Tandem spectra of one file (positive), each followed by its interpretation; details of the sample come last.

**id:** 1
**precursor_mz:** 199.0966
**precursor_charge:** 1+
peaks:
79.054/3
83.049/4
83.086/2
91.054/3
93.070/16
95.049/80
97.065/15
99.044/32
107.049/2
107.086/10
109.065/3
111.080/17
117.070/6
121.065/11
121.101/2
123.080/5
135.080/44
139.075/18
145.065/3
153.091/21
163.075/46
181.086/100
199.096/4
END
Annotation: Ion formula C10H15O4+; adduct and structure open. Elutes at 230 s.
Peak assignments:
- m/z 93.070 C7H9+
- m/z 95.049 C6H7O+
- m/z 97.065 C6H9O+
- m/z 99.044 C5H7O2+
- m/z 107.086 C8H11+ (loss of C2H4O4)
- m/z 111.080 C7H11O+ (loss of C3H4O3)
- m/z 117.070 C9H9+ (loss of CH6O4)
- m/z 121.065 C8H9O+ (loss of C2H6O3)
- m/z 123.080 C8H11O+ (loss of C2H4O3)
- m/z 135.080 C9H11O+ (loss of CH2O2 + H2O)
- m/z 139.075 C8H11O2+ (loss of C2H4O2)
- m/z 153.091 C9H13O2+ (loss of CH2O2)
- m/z 163.075 C10H11O2+ (loss of 2 H2O)
- m/z 181.086 C10H13O3+ (loss of H2O)
- m/z 199.096 precursor

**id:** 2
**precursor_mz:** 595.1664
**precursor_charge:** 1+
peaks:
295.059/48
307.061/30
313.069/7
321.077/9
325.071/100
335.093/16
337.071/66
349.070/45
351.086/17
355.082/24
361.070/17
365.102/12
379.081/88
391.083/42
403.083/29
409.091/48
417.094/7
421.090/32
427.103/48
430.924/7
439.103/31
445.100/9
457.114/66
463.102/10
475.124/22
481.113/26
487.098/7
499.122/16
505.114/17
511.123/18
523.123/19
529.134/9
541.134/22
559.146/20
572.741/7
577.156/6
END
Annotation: [M+H]+ of Vicenin 2 (C27H30O15); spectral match. C1(O)C(c2c(O)c(C3OC(CO)C(O)C(O)C3O)c3oc(-c4ccc(O)cc4)cc(=O)c3c2O)OC(CO)C(O)C1O Ambiguous: 5,7-dihydroxy-3-(4-hydroxyphenyl)-6,8-bis[3,4,5-trihydroxy-6-(hydroxymethyl)oxan-2-yl]chromen-4-one (O=c1c(-c2ccc(O)cc2)coc2c(C3OC(CO)C(O)C(O)C3O)c(O)c(C3OC(CO)C(O)C(O)C3O)c(O)c12) fits too. Elutes at 230 s.
Peak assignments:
- m/z 307.061 C18H11O5+
- m/z 325.071 C18H13O6+
- m/z 337.071 C19H13O6+
- m/z 355.082 C19H15O7+
- m/z 365.102 C21H17O6+
- m/z 427.103 C22H19O9+
- m/z 457.114 C23H21O10+
- m/z 463.102 C25H19O9+
- m/z 481.113 C25H21O10+
- m/z 499.122 C25H23O11+ (loss of C2H8O4)
- m/z 505.114 C27H21O10+ (loss of H10O5)
- m/z 511.123 C26H23O11+ (loss of CH8O4)
- m/z 523.123 C27H23O11+ (loss of H8O4)
- m/z 541.134 C27H25O12+ (loss of 3 H2O)
- m/z 559.146 C27H27O13+ (loss of 2 H2O)

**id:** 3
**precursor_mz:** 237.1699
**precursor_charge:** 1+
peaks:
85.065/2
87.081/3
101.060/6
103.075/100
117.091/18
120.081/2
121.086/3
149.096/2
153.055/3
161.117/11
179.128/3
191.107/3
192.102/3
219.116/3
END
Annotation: Ion C11H25O5+, likely [M+H]+ of C11H24O5; structure open. Elutes at 232 s.
Peak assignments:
- m/z 101.060 C5H9O2+
- m/z 103.075 C5H11O2+
- m/z 117.091 C6H13O2+
- m/z 161.117 C8H17O3+ (loss of C3H8O2)

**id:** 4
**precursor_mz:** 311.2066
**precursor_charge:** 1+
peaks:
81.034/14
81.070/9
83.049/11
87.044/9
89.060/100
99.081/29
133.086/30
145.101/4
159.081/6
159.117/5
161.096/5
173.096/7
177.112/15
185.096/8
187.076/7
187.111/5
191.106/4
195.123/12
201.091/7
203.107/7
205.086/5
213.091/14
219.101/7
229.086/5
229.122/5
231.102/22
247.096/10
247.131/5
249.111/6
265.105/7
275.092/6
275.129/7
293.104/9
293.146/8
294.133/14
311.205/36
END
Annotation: Ion C14H31O7+, likely [M+H]+ of C14H30O7; structure open. Elutes at 235 s.
Peak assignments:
- m/z 81.034 C5H5O+
- m/z 81.070 C6H9+
- m/z 83.049 C5H7O+
- m/z 87.044 C4H7O2+
- m/z 89.060 C4H9O2+
- m/z 99.081 C6H11O+
- m/z 133.086 C6H13O3+
- m/z 145.101 C11H13+
- m/z 159.081 C11H11O+
- m/z 159.117 C12H15+
- m/z 161.096 C11H13O+
- m/z 177.112 C8H17O4+
- m/z 195.123 C8H19O5+
- m/z 311.205 precursor
Structure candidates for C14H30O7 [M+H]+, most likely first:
- CCC(CO)(CO)COCCOCCOCCOCCO 16%
- something else 84%

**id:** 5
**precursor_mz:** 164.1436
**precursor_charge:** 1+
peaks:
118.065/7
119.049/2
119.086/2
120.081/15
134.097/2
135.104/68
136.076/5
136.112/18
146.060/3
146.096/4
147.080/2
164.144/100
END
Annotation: Ion C11H18N+, likely [M+H]+ of C11H17N; structure open. Elutes at 237 s.
Peak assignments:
- m/z 120.081 C8H10N+ (loss of C3H8)
- m/z 135.104 C9H13N+•
- m/z 136.112 C9H14N+ (loss of C2H4)
- m/z 164.144 precursor
Structure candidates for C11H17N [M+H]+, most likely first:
- N,N-diethyl-3-methylaniline, CCN(CC)c1cccc(C)c1 48%
- N,N-diethyl-4-methylaniline, CCN(CC)c1ccc(C)cc1 4%
- something else 48%

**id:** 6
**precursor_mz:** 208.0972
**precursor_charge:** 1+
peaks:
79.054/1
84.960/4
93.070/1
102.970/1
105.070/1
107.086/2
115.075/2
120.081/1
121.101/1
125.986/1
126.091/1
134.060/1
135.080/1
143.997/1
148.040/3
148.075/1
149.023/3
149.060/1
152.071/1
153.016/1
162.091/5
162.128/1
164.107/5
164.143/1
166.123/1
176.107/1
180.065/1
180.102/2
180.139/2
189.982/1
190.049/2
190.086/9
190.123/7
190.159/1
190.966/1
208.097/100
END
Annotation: Ion formula C11H14NO3+; adduct and structure open. Elutes at 238 s.
Peak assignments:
- m/z 79.054 C6H7+
- m/z 93.070 C7H9+
- m/z 105.070 C8H9+
- m/z 107.086 C8H11+
- m/z 115.075 C6H11O2+ (loss of C5H3NO)
- m/z 120.081 C8H10N+ (loss of C3H4O3)
- m/z 121.101 C9H13+ (loss of C2HNO3)
- m/z 126.091 C7H12NO+ (loss of C4H2O2)
- m/z 134.060 C8H8NO+ (loss of C3H6O2)
- m/z 135.080 C9H11O+ (loss of C2H3NO2)
- m/z 148.040 C8H6NO2+ (loss of C3H8O)
- m/z 148.075 C9H10NO+ (loss of C2H4O2)
- m/z 149.023 C8H5O3+ (loss of C3H9N)
- m/z 149.060 C9H9O2+ (loss of C2H5NO)
- m/z 152.071 C8H10NO2+ (loss of C3H4O)
- m/z 162.091 C10H12NO+ (loss of CH2O2)
- m/z 164.107 C10H14NO+ (loss of CO2)
- m/z 180.065 C9H10NO3+ (loss of C2H4)
- m/z 180.102 C10H14NO2+ (loss of CO)
- m/z 190.086 C11H12NO2+ (loss of H2O)
- m/z 208.097 precursor

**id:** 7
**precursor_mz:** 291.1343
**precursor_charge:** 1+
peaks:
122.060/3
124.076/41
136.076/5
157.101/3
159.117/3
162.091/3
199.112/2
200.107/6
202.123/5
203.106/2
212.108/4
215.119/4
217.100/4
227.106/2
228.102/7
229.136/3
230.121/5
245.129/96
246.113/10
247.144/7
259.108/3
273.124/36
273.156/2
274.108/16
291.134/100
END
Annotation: Ion formula C15H19N2O4+; adduct and structure open. Elutes at 240 s.
Peak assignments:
- m/z 124.076 C7H10NO+
- m/z 136.076 C8H10NO+
- m/z 200.107 C13H14NO+ (loss of C2H5NO3)
- m/z 202.123 C13H16NO+ (loss of C2H3NO3)
- m/z 228.102 C14H14NO2+ (loss of CH5NO2)
- m/z 245.129 C14H17N2O2+ (loss of CH2O2)
- m/z 246.113 C14H16NO3+ (loss of CH3NO)
- m/z 247.144 C14H19N2O2+ (loss of CO2)
- m/z 273.124 C15H17N2O3+ (loss of H2O)
- m/z 274.108 C15H16NO4+ (loss of NH3)
- m/z 291.134 precursor

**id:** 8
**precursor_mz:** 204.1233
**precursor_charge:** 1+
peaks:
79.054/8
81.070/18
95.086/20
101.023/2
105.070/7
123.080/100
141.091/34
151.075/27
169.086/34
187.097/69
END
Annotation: Ion formula C9H18NO4+; adduct and structure open. Elutes at 242 s.
Peak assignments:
- m/z 79.054 C6H7+
- m/z 81.070 C6H9+
- m/z 95.086 C7H11+
- m/z 105.070 C8H9+ (loss of CH9NO4)
- m/z 123.080 C8H11O+ (loss of CH7NO3)
- m/z 141.091 C8H13O2+ (loss of CH5NO2)
- m/z 151.075 C9H11O2+ (loss of 2 H2O + NH3)
- m/z 169.086 C9H13O3+ (loss of H2O + NH3)
- m/z 187.097 C9H15O4+ (loss of NH3)

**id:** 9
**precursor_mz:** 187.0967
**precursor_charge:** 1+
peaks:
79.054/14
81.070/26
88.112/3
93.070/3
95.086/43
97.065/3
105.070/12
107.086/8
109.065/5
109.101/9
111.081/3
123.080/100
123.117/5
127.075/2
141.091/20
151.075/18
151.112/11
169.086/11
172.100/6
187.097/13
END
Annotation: Ion formula C9H15O4+; adduct and structure open. May be an in-source fragment of scan 8. Elutes at 242 s.
Peak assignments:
- m/z 79.054 C6H7+
- m/z 81.070 C6H9+
- m/z 95.086 C7H11+ (loss of C2H4O4)
- m/z 105.070 C8H9+ (loss of CH6O4)
- m/z 107.086 C8H11+ (loss of CH4O4)
- m/z 109.065 C7H9O+ (loss of C2H6O3)
- m/z 109.101 C8H13+ (loss of CH2O4)
- m/z 123.080 C8H11O+ (loss of CH2O2 + H2O)
- m/z 141.091 C8H13O2+ (loss of CH2O2)
- m/z 151.075 C9H11O2+ (loss of 2 H2O)
- m/z 169.086 C9H13O3+ (loss of H2O)
- m/z 187.097 precursor

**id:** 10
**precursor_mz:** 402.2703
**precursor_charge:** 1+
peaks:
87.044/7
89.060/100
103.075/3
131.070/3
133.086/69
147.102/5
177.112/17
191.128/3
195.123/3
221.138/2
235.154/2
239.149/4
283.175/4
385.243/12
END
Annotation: Ion C17H40NO9+, likely [M+NH4]+ of C17H36O9; structure open. Elutes at 243 s.
Peak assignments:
- m/z 87.044 C4H7O2+
- m/z 89.060 C4H9O2+
- m/z 133.086 C6H13O3+
- m/z 147.102 C7H15O3+
- m/z 177.112 C8H17O4+
- m/z 239.149 C10H23O6+
- m/z 385.243 C17H37O9+ (loss of NH3)

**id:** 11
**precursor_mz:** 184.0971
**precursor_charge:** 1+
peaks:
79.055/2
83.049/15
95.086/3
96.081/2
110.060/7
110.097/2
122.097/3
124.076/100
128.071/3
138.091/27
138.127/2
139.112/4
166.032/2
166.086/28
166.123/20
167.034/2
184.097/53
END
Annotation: Ion formula C9H14NO3+; adduct and structure open. Elutes at 245 s.
Peak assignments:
- m/z 83.049 C5H7O+
- m/z 110.060 C6H8NO+ (loss of C3H6O2)
- m/z 124.076 C7H10NO+ (loss of C2H4O2)
- m/z 138.091 C8H12NO+ (loss of CH2O2)
- m/z 166.086 C9H12NO2+ (loss of H2O)
- m/z 184.097 precursor

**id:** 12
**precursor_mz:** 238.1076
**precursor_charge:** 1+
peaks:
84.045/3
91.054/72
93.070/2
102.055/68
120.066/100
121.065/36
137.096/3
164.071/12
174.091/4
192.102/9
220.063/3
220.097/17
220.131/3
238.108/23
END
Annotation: [M+H]+ of C12H15NO4; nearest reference CC(O)C(NC(=O)Cc1ccccc1)C(=O)O, or a close isomer. Elutes at 246 s.
Peak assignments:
- m/z 84.045 C4H6NO+
- m/z 91.054 C7H7+
- m/z 102.055 C4H8NO2+
- m/z 120.066 C4H10NO3+
- m/z 174.091 C11H12NO+ (loss of CH2O2 + H2O)
- m/z 192.102 C11H14NO2+ (loss of CH2O2)
- m/z 220.097 C12H14NO3+ (loss of H2O)
- m/z 238.108 precursor

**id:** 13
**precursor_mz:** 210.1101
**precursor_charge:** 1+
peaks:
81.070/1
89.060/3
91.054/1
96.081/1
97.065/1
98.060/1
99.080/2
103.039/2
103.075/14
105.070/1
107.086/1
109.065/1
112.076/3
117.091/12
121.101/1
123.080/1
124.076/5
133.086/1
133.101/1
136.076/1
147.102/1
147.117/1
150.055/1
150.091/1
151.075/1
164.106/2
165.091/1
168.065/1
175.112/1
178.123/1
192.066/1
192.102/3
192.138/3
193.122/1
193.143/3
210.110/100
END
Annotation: Ion C9H17NNaO3+, likely [M+Na]+ of C9H17NO3; structure open. This ion alone may not settle the call. Elutes at 246 s.
Peak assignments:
- m/z 81.070 C6H9+
- m/z 89.060 C4H9O2+
- m/z 91.054 C7H7+
- m/z 96.081 C6H10N+
- m/z 97.065 C6H9O+
- m/z 98.060 C5H8NO+
- m/z 99.080 C6H11O+
- m/z 103.039 C4H7O3+
- m/z 103.075 C5H11O2+
- m/z 105.070 C8H9+
- m/z 107.086 C8H11+
- m/z 109.065 C7H9O+
- m/z 112.076 C6H10NO+ (loss of C3H7NaO2)
- m/z 117.091 C6H13O2+ (loss of C3H4NNaO)
- m/z 121.101 C9H13+ (loss of H4NNaO3)
- m/z 123.080 C8H11O+ (loss of CH6NNaO2)
- m/z 124.076 C7H10NO+ (loss of C2H7NaO2)
- m/z 133.086 C6H13O3+ (loss of C3H4NNa)
- m/z 136.076 C8H10NO+ (loss of CH7NaO2)
- m/z 147.102 C7H15O3+ (loss of C2H2NNa)
- m/z 150.091 C9H12NO+ (loss of H5NaO2)
- m/z 151.075 C9H11O2+ (loss of H6NNaO)
- m/z 210.110 precursor

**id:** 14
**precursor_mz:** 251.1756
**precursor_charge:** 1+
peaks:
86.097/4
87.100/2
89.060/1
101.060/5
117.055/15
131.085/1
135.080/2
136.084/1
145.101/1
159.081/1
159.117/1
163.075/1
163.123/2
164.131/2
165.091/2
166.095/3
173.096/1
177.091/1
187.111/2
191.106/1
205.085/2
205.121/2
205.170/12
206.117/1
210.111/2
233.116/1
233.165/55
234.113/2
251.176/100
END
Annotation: Ion C14H23N2O2+, likely [M+H]+ of C14H22N2O2; structure open. Elutes at 246 s.
Peak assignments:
- m/z 86.097 C5H12N+
- m/z 101.060 C5H9O2+
- m/z 165.091 C10H13O2+ (loss of C4H10N2)
- m/z 205.170 C13H21N2+ (loss of CH2O2)
- m/z 233.165 C14H21N2O+ (loss of H2O)
- m/z 251.176 precursor

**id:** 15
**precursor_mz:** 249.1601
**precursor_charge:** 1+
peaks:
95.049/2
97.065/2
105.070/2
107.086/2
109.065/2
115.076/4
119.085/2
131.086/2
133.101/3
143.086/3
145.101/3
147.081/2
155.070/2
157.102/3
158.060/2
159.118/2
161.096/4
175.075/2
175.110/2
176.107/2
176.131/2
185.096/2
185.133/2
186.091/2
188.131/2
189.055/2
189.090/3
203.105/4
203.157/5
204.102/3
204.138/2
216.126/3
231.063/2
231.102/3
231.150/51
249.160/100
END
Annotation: Ion formula C14H21N2O2+; adduct and structure open. Elutes at 248 s.
Peak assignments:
- m/z 105.070 C8H9+
- m/z 107.086 C8H11+
- m/z 109.065 C7H9O+
- m/z 115.076 C6H11O2+
- m/z 133.101 C10H13+
- m/z 143.086 C11H11+
- m/z 145.101 C11H13+
- m/z 147.081 C10H11O+
- m/z 157.102 C12H13+ (loss of C2H8N2O2)
- m/z 159.118 C12H15+ (loss of C2H6N2O2)
- m/z 161.096 C11H13O+ (loss of C3H8N2O)
- m/z 176.107 C11H14NO+ (loss of C3H7NO)
- m/z 189.090 C12H13O2+ (loss of C2H8N2)
- m/z 204.102 C12H14NO2+ (loss of C2H7N)
- m/z 204.138 C13H18NO+ (loss of CH3NO)
- m/z 231.150 C14H19N2O+ (loss of H2O)
- m/z 249.160 precursor

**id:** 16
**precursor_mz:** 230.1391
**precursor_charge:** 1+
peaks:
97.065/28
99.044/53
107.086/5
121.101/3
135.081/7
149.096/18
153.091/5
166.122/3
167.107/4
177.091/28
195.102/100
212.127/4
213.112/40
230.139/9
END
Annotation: Ion C11H20NO4+, likely [M+NH4]+ of C11H16O4; structure open. Elutes at 250 s.
Peak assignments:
- m/z 97.065 C6H9O+
- m/z 99.044 C5H7O2+
- m/z 107.086 C8H11+
- m/z 135.081 C9H11O+ (loss of C2H9NO3)
- m/z 149.096 C10H13O+ (loss of CH7NO3)
- m/z 153.091 C9H13O2+ (loss of C2H7NO2)
- m/z 167.107 C10H15O2+ (loss of CH5NO2)
- m/z 177.091 C11H13O2+ (loss of 2 H2O + NH3)
- m/z 195.102 C11H15O3+ (loss of H2O + NH3)
- m/z 213.112 C11H17O4+ (loss of NH3)
- m/z 230.139 precursor
Structure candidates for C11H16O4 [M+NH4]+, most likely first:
- 1-(2-methyl-5-oxooxolan-2-yl)hexane-2,5-dione, CC(=O)CCC(=O)CC1(C)CCC(=O)O1 44%
- 5-(3-oxobutyl)-5-(2-oxopropyl)oxolan-2-one, CC(=O)CCC1(CC(C)=O)CCC(=O)O1 14%
- C=C1CC(C(C)=O)C(C)(CCC(=O)O)O1 5%
- 4-[(2-methyl-5-oxooxolan-2-yl)methyl]pent-4-enoic acid, C=C(CCC(=O)O)CC1(C)CCC(=O)O1 4%
- something else 33%

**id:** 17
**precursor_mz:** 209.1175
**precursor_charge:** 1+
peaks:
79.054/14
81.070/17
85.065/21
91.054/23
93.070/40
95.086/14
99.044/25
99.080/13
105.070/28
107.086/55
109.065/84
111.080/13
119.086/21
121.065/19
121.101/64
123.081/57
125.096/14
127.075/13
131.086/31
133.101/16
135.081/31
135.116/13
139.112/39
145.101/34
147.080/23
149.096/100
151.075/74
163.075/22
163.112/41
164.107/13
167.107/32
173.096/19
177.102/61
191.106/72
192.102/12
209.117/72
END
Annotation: Ion formula C12H17O3+; adduct and structure open. Possibly formed in the source. Elutes at 253 s.
Peak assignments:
- m/z 79.054 C6H7+
- m/z 81.070 C6H9+
- m/z 85.065 C5H9O+
- m/z 91.054 C7H7+
- m/z 93.070 C7H9+
- m/z 95.086 C7H11+
- m/z 99.044 C5H7O2+
- m/z 99.080 C6H11O+
- m/z 105.070 C8H9+
- m/z 107.086 C8H11+
- m/z 109.065 C7H9O+
- m/z 111.080 C7H11O+ (loss of C5H6O2)
- m/z 119.086 C9H11+ (loss of C3H6O3)
- m/z 121.065 C8H9O+ (loss of C4H8O2)
- m/z 121.101 C9H13+ (loss of C3H4O3)
- m/z 123.081 C8H11O+ (loss of C4H6O2)
- m/z 125.096 C8H13O+ (loss of C4H4O2)
- m/z 127.075 C7H11O2+ (loss of C5H6O)
- m/z 131.086 C10H11+ (loss of C2H6O3)
- m/z 133.101 C10H13+ (loss of C2H4O3)
- m/z 135.081 C9H11O+ (loss of C3H6O2)
- m/z 135.116 C10H15+ (loss of C2H2O3)
- m/z 139.112 C9H15O+ (loss of C3H2O2)
- m/z 145.101 C11H13+ (loss of CH2O2 + H2O)
- m/z 147.080 C10H11O+ (loss of C2H6O2)
- m/z 149.096 C10H13O+ (loss of C2H4O2)
- m/z 151.075 C9H11O2+ (loss of C3H6O)
- m/z 163.075 C10H11O2+ (loss of C2H6O)
- m/z 163.112 C11H15O+ (loss of CH2O2)
- m/z 167.107 C10H15O2+ (loss of C2H2O)
- m/z 173.096 C12H13O+ (loss of 2 H2O)
- m/z 209.117 precursor

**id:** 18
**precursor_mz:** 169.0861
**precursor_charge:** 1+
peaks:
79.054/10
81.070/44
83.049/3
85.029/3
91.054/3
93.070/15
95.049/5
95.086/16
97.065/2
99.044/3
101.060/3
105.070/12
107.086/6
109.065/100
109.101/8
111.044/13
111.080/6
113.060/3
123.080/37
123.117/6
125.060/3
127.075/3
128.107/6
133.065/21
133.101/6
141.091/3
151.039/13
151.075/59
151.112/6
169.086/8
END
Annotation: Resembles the [M+H]+ spectrum of Terrein (CC=CC1=CC(=O)C(O)C1O, m/z 155.0703); the precursor differs by +CH2. Ion C9H13O3+, neutral C9H12O3. Treat the relationship as a lead only. Elutes at 255 s.
Peak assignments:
- m/z 79.054 C6H7+ (loss of C3H6O3)
- m/z 81.070 C6H9+ (loss of C3H4O3)
- m/z 91.054 C7H7+ (loss of C2H6O3)
- m/z 93.070 C7H9+ (loss of C2H4O3)
- m/z 95.049 C6H7O+ (loss of C3H6O2)
- m/z 95.086 C7H11+ (loss of C2H2O3)
- m/z 105.070 C8H9+ (loss of CH2O2 + H2O)
- m/z 107.086 C8H11+ (loss of CH2O3)
- m/z 109.065 C7H9O+ (loss of C2H4O2)
- m/z 111.044 C6H7O2+ (loss of C3H6O)
- m/z 123.080 C8H11O+ (loss of CH2O2)
- m/z 125.060 C7H9O2+ (loss of C2H4O)
- m/z 127.075 C7H11O2+ (loss of C2H2O)
- m/z 133.065 C9H9O+ (loss of 2 H2O)
- m/z 141.091 C8H13O2+ (loss of CO)
- m/z 151.075 C9H11O2+ (loss of H2O)
- m/z 169.086 precursor

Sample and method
Source given for the study: environmental samples
Mass spectrometer: Q Exactive
Study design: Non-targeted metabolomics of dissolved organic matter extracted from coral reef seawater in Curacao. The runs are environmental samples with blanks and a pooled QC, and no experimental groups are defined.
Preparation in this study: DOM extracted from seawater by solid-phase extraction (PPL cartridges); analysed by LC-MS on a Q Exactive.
Setting: coral reef
Material: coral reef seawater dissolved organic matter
Method: Q Exactive LC-MS
Extract: solid-phase extraction (PPL)
Dataset: DOM - Curacao Coral Reef
Tags: DOM, Coral Reef, Curacao, non-targted Metabolomics
MassIVE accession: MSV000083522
